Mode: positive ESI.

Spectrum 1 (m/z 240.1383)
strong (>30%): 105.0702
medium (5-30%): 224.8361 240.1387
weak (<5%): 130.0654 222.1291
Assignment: The ion is C16H18NO+. It comes off at 181 s.
Peaks: m/z 105.0702 C8H9+; m/z 240.1387 C16H18NO+ (precursor)

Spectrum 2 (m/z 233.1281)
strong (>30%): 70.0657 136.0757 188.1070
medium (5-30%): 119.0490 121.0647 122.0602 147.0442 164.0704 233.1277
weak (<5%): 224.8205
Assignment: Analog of tyrosyl-proline (NC(Cc1ccc(O)cc1)C(=O)N1CCCC1C(=O)O); mass difference -46.0055, -CH2O2. Ion C13H17N2O2+, neutral C13H16N2O2. The formula is firmer than the structure. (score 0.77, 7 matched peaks). It comes off at 96 s.
Peaks: m/z 70.0657 C4H8N+; m/z 119.0490 C8H7O+; m/z 121.0647 C8H9O+; m/z 136.0757 C8H10NO+ loss of C5H7NO; m/z 147.0442 C9H7O2+ loss of C4H10N2; m/z 188.1070 C12H14NO+ loss of CH3NO; m/z 233.1277 C13H17N2O2+ (precursor)

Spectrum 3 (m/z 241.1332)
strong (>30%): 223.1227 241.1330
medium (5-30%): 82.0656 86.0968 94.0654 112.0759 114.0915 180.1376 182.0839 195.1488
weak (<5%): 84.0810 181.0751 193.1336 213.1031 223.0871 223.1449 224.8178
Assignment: Likely formula C15H16N2O ([M+H]+, ion C15H17N2O+). It comes off at 154 s.
Structure candidates for C15H16N2O [M+H]+, most likely first: 22% 4-(9H-pyrido[3,4-b]indol-1-yl)butan-1-ol, OCCCCc1nccc2c1[nH]c1ccccc12; 3% CC(O)CCc1nccc2c1[nH]c1ccccc12 (in silico); 3% 2-methyl-3-(9H-pyrido[3,4-b]indol-1-yl)propan-1-ol, CC(CO)Cc1nccc2c1[nH]c1ccccc12; 72% something else
Peaks: m/z 82.0656 C5H8N+; m/z 84.0810 C5H10N+; m/z 86.0968 C5H12N+; m/z 94.0654 C6H8N+; m/z 112.0759 C6H10NO+; m/z 114.0915 C6H12NO+; m/z 182.0839 C12H10N2+•; m/z 213.1031 C13H13N2O+ loss of C2H4; m/z 223.1227 C15H15N2+ loss of H2O; m/z 241.1330 C15H17N2O+ (precursor)

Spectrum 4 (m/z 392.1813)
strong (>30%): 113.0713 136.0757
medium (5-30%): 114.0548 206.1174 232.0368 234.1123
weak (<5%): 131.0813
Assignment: Best ion formula, uncertain: C19H26N3O6+. It comes off at 183 s.
Peaks: m/z 113.0713 C5H9N2O+; m/z 114.0548 C5H8NO2+; m/z 131.0813 C5H11N2O2+; m/z 136.0757 C8H10NO+; m/z 206.1174 C12H16NO2+; m/z 234.1123 C13H16NO3+

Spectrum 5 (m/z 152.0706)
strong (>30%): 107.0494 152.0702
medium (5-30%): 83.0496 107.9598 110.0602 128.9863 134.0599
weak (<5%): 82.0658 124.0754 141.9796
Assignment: The ion is C8H10NO2+. It comes off at 38 s.
Peaks: m/z 83.0496 C5H7O+ loss of C3H3NO; m/z 107.0494 C7H7O+ loss of CH3NO; m/z 110.0602 C6H8NO+ loss of C2H2O; m/z 124.0754 C7H10NO+ loss of CO; m/z 134.0599 C8H8NO+ loss of H2O; m/z 152.0702 C8H10NO2+ (precursor)

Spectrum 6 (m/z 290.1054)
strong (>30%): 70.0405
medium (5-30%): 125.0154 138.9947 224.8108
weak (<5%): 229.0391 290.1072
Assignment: Likely formula C15H16ClN3O ([M+H]+, ion C15H17ClN3O+). It comes off at 274 s.
Peaks: m/z 125.0154 C7H6Cl+; m/z 138.9947 C7H4ClO+; m/z 290.1072 C15H17ClN3O+ (precursor)

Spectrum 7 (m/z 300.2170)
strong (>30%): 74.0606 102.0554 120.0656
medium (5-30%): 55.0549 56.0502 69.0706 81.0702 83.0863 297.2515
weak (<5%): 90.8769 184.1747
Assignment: Likely formula C16H29NO4 ([M+H]+, ion C16H30NO4+). Class: Carboxylic acids and derivatives. It comes off at 302 s.
Peaks: m/z 55.0549 C4H7+; m/z 56.0502 C3H6N+; m/z 69.0706 C5H9+; m/z 74.0606 C3H8NO+; m/z 81.0702 C6H9+; m/z 83.0863 C6H11+; m/z 102.0554 C4H8NO2+; m/z 120.0656 C4H10NO3+

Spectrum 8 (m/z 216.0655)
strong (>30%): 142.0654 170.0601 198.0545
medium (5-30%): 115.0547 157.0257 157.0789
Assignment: Likely formula C12H9NO3 ([M+H]+, ion C12H10NO3+). It comes off at 188 s.
Peaks: m/z 115.0547 C9H7+; m/z 142.0654 C10H8N+ loss of C2H2O3; m/z 170.0601 C11H8NO+ loss of CH2O2; m/z 198.0545 C12H8NO2+ loss of H2O

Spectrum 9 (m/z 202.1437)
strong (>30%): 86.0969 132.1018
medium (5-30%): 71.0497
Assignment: Likely formula C10H19NO3 ([M+H]+, ion C10H20NO3+). It comes off at 184 s.
Peaks: m/z 71.0497 C4H7O+; m/z 86.0969 C5H12N+; m/z 132.1018 C6H14NO2+ loss of C4H6O

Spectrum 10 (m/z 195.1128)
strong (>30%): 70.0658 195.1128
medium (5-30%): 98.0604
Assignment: Likely formula C10H14N2O2 ([M+H]+, ion C10H15N2O2+). It comes off at 46 s.
Structure candidates for C10H14N2O2 [M+H]+, most likely first: 35% O=C1C2CCCN2C(=O)C2CCCN12; 4% N-(5-methylfuran-2-yl)pyrrolidine-2-carboxamide, Cc1ccc(NC(=O)C2CCCN2)o1; 61% something else
Peaks: m/z 70.0658 C4H8N+; m/z 98.0604 C5H8NO+ loss of C5H7NO; m/z 195.1128 C10H15N2O2+ (precursor)

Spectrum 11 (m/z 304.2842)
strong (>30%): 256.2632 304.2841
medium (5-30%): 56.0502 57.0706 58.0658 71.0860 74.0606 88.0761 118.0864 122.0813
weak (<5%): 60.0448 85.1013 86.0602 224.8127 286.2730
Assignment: The ion is C17H38NO3+. It comes off at 308 s.
Peaks: m/z 56.0502 C3H6N+; m/z 57.0706 C4H9+; m/z 58.0658 C3H8N+; m/z 60.0448 C2H6NO+; m/z 71.0860 C5H11+; m/z 74.0606 C3H8NO+; m/z 85.1013 C6H13+; m/z 88.0761 C4H10NO+; m/z 118.0864 C5H12NO2+; m/z 122.0813 C4H12NO3+; m/z 256.2632 C16H34NO+ loss of CH4O2; m/z 304.2841 C17H38NO3+ (precursor)

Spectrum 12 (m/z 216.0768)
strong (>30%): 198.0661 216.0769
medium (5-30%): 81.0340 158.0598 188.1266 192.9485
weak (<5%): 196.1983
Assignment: Likely formula C11H9N3O2 ([M+H]+, ion C11H10N3O2+). It comes off at 50 s.
Structure candidates for C11H9N3O2 [M+H]+, most likely first: 15% Pirquinozol, O=c1[nH]c2ccccc2c2cc(CO)nn12; 4% O=C(Nc1ccccc1O)c1cccnn1 (in silico); 3% N-(3-hydroxy-2-pyridinyl)pyridine-3-carboxamide, O=C(Nc1ncccc1O)c1cccnc1; 78% something else
Peaks: m/z 81.0340 C5H5O+; m/z 158.0598 C10H8NO+ loss of CH2N2O; m/z 198.0661 C11H8N3O+ loss of H2O; m/z 216.0769 C11H10N3O2+ (precursor)

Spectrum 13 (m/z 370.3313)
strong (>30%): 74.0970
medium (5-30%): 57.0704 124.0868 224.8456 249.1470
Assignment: The ion is C22H44NO3+. It comes off at 337 s.
Peaks: m/z 57.0704 C4H9+; m/z 74.0970 C4H12N+

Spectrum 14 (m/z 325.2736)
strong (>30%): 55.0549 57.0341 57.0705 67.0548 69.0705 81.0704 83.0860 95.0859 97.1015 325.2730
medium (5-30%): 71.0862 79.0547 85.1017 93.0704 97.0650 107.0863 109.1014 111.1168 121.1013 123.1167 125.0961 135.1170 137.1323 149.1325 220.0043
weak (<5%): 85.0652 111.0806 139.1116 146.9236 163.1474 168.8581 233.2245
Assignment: Likely formula C20H38O4 ([M+H-H2O]+, ion C20H37O3+). It comes off at 327 s.
Peaks: m/z 55.0549 C4H7+; m/z 57.0341 C3H5O+; m/z 57.0705 C4H9+; m/z 67.0548 C5H7+; m/z 69.0705 C5H9+; m/z 71.0862 C5H11+; m/z 79.0547 C6H7+; m/z 81.0704 C6H9+; m/z 83.0860 C6H11+; m/z 85.0652 C5H9O+; m/z 85.1017 C6H13+; m/z 93.0704 C7H9+; m/z 95.0859 C7H11+; m/z 97.0650 C6H9O+; m/z 97.1015 C7H13+; m/z 107.0863 C8H11+; m/z 109.1014 C8H13+; m/z 111.0806 C7H11O+; m/z 111.1168 C8H15+; m/z 121.1013 C9H13+; m/z 123.1167 C9H15+; m/z 125.0961 C8H13O+; m/z 135.1170 C10H15+; m/z 137.1323 C10H17+; m/z 139.1116 C9H15O+; m/z 149.1325 C11H17+; m/z 163.1474 C12H19+; m/z 325.2730 C20H37O3+ (precursor)

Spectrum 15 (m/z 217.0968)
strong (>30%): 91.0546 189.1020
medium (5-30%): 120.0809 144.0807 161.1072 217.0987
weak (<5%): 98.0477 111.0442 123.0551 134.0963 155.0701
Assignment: The ion is C12H13N2O2+. It comes off at 127 s.
Peaks: m/z 91.0546 C7H7+; m/z 120.0809 C8H10N+ loss of C4H3NO2; m/z 123.0551 C6H7N2O+ loss of C6H6O; m/z 144.0807 C10H10N+ loss of C2H3NO2; m/z 161.1072 C10H13N2+ loss of C2O2; m/z 189.1020 C11H13N2O+ loss of CO; m/z 217.0987 C12H13N2O2+ (precursor)

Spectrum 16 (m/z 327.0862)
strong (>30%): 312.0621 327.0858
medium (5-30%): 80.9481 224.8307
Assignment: Likely formula C18H14O6 ([M+H]+, ion C18H15O6+). It comes off at 290 s.
Structure candidates for C18H14O6 [M+H]+, most likely first: 15% COc1ccc(-c2cc(=O)c3c(OC)c4c(cc3o2)OCO4)cc1 (in silico); 85% something else
Peaks: m/z 312.0621 C17H12O6+•; m/z 327.0858 C18H15O6+ (precursor)

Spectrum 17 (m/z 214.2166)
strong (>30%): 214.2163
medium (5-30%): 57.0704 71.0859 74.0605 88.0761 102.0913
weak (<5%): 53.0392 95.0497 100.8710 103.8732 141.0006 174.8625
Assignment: Likely formula C13H27NO ([M+H]+, ion C13H28NO+). It comes off at 343 s.
Structure candidates for C13H27NO [M+H]+, most likely first: 50% Tridecanamide, CCCCCCCCCCCCC(N)=O; 50% something else
Peaks: m/z 53.0392 C4H5+; m/z 57.0704 C4H9+; m/z 71.0859 C5H11+; m/z 74.0605 C3H8NO+; m/z 88.0761 C4H10NO+; m/z 102.0913 C5H12NO+; m/z 214.2163 C13H28NO+ (precursor)

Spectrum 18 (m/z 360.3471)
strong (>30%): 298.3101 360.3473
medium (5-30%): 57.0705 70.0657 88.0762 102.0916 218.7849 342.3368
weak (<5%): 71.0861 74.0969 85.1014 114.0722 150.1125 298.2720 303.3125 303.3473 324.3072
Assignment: Likely formula C21H45NO3 ([M+H]+, ion C21H46NO3+). Class: Organonitrogen compounds. It comes off at 331 s.
Structure candidates for C21H45NO3 [M+H]+, most likely first: 22% CCCCCCCCCCCCCCCN(CCO)CCOCCO (in silico); 78% something else
Peaks: m/z 57.0705 C4H9+; m/z 70.0657 C4H8N+; m/z 71.0861 C5H11+; m/z 74.0969 C4H12N+; m/z 85.1014 C6H13+; m/z 88.0762 C4H10NO+; m/z 102.0916 C5H12NO+; m/z 298.3101 C19H40NO+ loss of C2H6O2; m/z 342.3368 C21H44NO2+ loss of H2O; m/z 360.3473 C21H46NO3+ (precursor)

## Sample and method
Source: Bacillus subtilis
Acquired on: Q Exactive HF
Preparation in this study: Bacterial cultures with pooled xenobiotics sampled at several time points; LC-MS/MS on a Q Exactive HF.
Run details: time: time point 4; method: Q Exactive HF
Dataset: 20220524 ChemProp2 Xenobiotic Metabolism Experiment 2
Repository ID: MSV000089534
